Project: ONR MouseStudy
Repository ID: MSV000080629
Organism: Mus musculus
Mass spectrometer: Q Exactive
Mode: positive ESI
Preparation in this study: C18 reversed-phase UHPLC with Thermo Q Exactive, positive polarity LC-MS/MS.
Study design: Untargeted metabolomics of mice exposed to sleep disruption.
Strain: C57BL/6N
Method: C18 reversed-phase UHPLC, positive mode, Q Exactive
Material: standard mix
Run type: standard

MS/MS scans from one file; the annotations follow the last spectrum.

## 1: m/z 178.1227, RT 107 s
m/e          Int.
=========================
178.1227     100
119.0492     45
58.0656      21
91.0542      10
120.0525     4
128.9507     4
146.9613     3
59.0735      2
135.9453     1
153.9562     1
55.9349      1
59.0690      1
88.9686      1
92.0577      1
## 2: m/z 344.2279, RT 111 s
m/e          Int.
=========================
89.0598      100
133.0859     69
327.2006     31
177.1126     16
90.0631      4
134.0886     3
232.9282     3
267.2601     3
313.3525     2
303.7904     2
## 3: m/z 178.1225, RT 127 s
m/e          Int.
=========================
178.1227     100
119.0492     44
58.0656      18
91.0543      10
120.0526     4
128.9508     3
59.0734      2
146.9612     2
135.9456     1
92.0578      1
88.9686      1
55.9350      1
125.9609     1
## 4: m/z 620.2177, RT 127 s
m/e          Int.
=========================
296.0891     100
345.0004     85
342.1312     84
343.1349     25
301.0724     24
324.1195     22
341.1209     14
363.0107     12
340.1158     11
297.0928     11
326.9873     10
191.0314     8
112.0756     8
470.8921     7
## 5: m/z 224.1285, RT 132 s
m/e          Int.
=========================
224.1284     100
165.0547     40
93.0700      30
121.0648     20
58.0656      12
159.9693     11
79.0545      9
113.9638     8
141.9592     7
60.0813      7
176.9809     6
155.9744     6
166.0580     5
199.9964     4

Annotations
1 (178.1227): Fragment formulas: 119.0492 C8H7O+, 91.0542 C7H7+, 58.0656 C3H8N+. The ion is C11H16NO+. Likely class: Benzene and substituted derivatives.
Structure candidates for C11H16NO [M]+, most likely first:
18% (3-formylphenyl)methyl-trimethylazanium, C[N+](C)(C)Cc1cccc(C=O)c1
18% (2-formylphenyl)methyl-trimethylazanium, C[N+](C)(C)Cc1ccccc1C=O
16% trimethyl(phenacyl)azanium, C[N+](C)(C)CC(=O)c1ccccc1
4% (4-formylphenyl)methyl-trimethylazanium, C[N+](C)(C)Cc1ccc(C=O)cc1
44% none of these
2 (344.2279): Main product ions: 327.2006 C14H31O8+, 177.1126 C8H17O4+, 133.0859 C6H13O3+, 89.0598 C4H9O2+. heptaethylene glycol, OCCOCCOCCOCCOCCOCCOCCO; C14H30O8, [M+NH4]+. No standard was run. Likely class: Organooxygen compounds.
Structure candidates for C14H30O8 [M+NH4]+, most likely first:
96% heptaethylene glycol, OCCOCCOCCOCCOCCOCCOCCO
4% none of these
3 (178.1225): The ion is C11H16NO+. Likely class: Benzene and substituted derivatives.
Structure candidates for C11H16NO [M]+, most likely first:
34% (3-formylphenyl)methyl-trimethylazanium, C[N+](C)(C)Cc1cccc(C=O)c1
27% (2-formylphenyl)methyl-trimethylazanium, C[N+](C)(C)Cc1ccccc1C=O
16% trimethyl(phenacyl)azanium, C[N+](C)(C)CC(=O)c1ccccc1
4% (4-formylphenyl)methyl-trimethylazanium, C[N+](C)(C)Cc1ccc(C=O)cc1
19% none of these
4 (620.2177): Unassigned.
5 (224.1285): The ion is C12H18NO3+.
